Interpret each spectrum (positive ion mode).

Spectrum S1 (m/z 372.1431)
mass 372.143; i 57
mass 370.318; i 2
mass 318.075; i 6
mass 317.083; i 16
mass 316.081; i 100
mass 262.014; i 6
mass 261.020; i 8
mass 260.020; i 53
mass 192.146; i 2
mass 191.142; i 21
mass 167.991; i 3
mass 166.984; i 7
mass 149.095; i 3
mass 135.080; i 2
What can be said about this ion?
C21H26NOS2+; most likely C21H25NOS2 as [M+H]+. No structure assigned. (p = 0.92). tR 441 s.
Candidates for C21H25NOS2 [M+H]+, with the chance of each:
  CC(C)(C)c1cc(Sc2nc3ccccc3s2)cc(C(C)(C)C)c1O (in silico) 19%
  CC(C)(C)c1cc(Sc2nc3ccccc3s2)c(O)c(C(C)(C)C)c1 (in silico) 4%
  something else 77%
Annotated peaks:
  191.142 C13H19O+
  260.020 C13H10NOS2+
  316.081 C17H18NOS2+ loss of C4H8
  372.143 C21H26NOS2+ (precursor)

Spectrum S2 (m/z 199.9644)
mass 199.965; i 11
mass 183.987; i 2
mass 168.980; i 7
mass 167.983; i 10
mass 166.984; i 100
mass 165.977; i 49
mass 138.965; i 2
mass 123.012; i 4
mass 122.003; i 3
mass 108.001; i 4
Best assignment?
C7H6NS3+; most likely C7H5NS3 as [M+H]+. No structure assigned. (p = 1.00). tR 501 s.
Candidates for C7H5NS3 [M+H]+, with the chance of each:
  2-(disulfanyl)-1,3-benzothiazole, SSc1nc2ccccc2s1 38%
  something else 62%
Annotated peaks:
  165.977 C7H4NS2+ loss of H2S
  199.965 C7H6NS3+ (precursor)

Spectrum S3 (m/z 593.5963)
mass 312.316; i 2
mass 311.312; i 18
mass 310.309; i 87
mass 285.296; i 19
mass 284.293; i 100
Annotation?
The ion is C38H77N2O2+. Class: Fatty Acyls. (p = 0.97). tR 470 s.
Annotated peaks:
  284.293 C18H38NO+
  310.309 C20H40NO+

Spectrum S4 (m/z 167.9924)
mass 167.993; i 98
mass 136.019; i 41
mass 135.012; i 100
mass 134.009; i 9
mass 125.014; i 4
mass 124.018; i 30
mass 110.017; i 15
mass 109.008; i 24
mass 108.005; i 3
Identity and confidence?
C7H5NS2, seen as [M+H]+. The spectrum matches 2-Mercaptobenzothiazole, Sc1nc2ccccc2s1 (MSI level 2). Class: Organoheterocyclic compounds / Benzothiazoles. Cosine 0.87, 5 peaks. tR 479 s.

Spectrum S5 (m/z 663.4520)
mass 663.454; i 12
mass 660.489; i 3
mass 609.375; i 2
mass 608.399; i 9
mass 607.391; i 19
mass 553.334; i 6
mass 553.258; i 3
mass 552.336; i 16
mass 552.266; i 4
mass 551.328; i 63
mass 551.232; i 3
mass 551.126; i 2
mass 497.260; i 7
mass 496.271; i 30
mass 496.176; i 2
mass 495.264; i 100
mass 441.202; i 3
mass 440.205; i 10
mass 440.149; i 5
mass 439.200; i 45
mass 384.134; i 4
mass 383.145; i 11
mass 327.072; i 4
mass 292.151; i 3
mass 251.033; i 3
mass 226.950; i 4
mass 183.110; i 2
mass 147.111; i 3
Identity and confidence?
Putatively Tris(2,4-di-tert-butylphenyl)phosphate (C42H63O4P, [M+H]+): CC(C)(C)c1ccc(OP(=O)(Oc2ccc(C(C)(C)C)cc2C(C)(C)C)Oc2ccc(C(C)(C)C)cc2C(C)(C)C)c(C(C)(C)C)c1. Compound class: Organic acids and derivatives > Organic phosphoric acids and derivatives. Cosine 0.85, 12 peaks. tR 589 s.
Annotated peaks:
  439.200 C26H32O4P+
  495.264 C30H40O4P+
  551.328 C34H48O4P+
  607.391 C38H56O4P+ loss of C4H8
  663.454 C42H64O4P+ (precursor)

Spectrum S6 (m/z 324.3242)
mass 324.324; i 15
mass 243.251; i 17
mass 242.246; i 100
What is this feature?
C21H42NO+; most likely C21H41NO as [M+H]+. No structure assigned. (p = 0.99). tR 467 s.
Candidates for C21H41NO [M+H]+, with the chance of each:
  CCCCCCCCCCCCCCC(=O)NC1CCCCC1 (in silico) 23%
  something else 77%
Annotated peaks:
  242.246 C15H32NO+ loss of C6H10
  324.324 C21H42NO+ (precursor)

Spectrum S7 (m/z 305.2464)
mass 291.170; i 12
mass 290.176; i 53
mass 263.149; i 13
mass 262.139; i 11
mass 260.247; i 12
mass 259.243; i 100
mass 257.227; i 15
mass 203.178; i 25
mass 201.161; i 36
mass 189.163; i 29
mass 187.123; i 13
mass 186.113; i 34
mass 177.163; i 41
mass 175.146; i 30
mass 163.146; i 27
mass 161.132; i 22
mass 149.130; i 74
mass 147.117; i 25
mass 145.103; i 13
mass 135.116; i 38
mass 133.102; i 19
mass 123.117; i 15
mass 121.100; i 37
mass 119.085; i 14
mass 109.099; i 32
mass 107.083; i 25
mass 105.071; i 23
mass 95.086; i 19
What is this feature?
The ion is C20H33O2+. (p = 1.00). tR 430 s.
Annotated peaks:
  95.086 C7H11+
  105.071 C8H9+
  119.085 C9H11+
  121.100 C9H13+
  123.117 C9H15+
  133.102 C10H13+
  135.116 C10H15+
  147.117 C11H15+
  161.132 C12H17+
  177.163 C13H21+
  189.163 C14H21+
  203.178 C15H23+
  257.227 C19H29+ loss of CH4O2
  259.243 C19H31+ loss of CH2O2

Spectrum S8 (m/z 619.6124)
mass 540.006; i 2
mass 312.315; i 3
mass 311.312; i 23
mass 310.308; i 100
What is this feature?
The ion is C40H79N2O2+. (p = 0.95). tR 470 s.
Annotated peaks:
  310.308 C20H40NO+

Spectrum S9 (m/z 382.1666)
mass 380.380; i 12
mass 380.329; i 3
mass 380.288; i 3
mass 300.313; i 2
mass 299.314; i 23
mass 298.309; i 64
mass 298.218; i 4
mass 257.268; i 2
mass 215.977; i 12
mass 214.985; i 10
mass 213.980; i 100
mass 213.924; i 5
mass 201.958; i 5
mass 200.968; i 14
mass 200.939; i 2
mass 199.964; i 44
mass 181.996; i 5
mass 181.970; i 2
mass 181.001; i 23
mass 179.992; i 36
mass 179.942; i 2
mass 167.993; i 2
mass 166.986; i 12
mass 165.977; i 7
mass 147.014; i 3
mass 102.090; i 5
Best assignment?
Unassigned. tR 530 s.

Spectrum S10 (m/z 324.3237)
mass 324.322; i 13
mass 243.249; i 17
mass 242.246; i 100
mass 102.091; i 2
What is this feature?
C21H42NO+; most likely C21H41NO as [M+H]+. No structure assigned. (p = 0.99). tR 469 s.
Candidates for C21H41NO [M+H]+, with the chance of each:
  CCCCCCCCCCCCCCC(=O)NC1CCCCC1 (in silico) 23%
  something else 77%
Annotated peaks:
  242.246 C15H32NO+ loss of C6H10
  324.322 C21H42NO+ (precursor)

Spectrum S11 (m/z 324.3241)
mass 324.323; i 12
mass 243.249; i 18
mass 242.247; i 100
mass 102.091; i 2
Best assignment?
C21H42NO+; most likely C21H41NO as [M+H]+. No structure assigned. (p = 0.99). tR 471 s.
Candidates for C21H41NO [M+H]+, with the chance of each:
  CCCCCCCCCCCCCCC(=O)NC1CCCCC1 (in silico) 23%
  something else 77%
Annotated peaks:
  242.247 C15H32NO+ loss of C6H10
  324.323 C21H42NO+ (precursor)

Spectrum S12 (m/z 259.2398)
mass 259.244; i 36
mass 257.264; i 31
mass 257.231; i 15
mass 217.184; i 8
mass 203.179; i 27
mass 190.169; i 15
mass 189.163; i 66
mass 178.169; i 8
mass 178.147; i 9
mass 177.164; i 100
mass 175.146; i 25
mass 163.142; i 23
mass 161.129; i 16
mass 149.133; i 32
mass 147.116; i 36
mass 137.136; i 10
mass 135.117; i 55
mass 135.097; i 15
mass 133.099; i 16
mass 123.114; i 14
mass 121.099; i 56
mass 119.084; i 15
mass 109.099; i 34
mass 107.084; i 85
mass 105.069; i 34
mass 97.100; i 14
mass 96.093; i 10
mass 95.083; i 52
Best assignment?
The ion is C19H31+. (p = 1.00). tR 431 s.
Annotated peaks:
  97.100 C7H13+
  105.069 C8H9+
  107.084 C8H11+
  121.099 C9H13+
  135.117 C10H15+
  147.116 C11H15+
  149.133 C11H17+
  177.164 C13H21+ loss of C6H10
  189.163 C14H21+ loss of C5H10
  203.179 C15H23+ loss of C4H8
  259.244 C19H31+ (precursor)

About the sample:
Source given for the study: animalia
Mass spectrometer: maXis
Preparation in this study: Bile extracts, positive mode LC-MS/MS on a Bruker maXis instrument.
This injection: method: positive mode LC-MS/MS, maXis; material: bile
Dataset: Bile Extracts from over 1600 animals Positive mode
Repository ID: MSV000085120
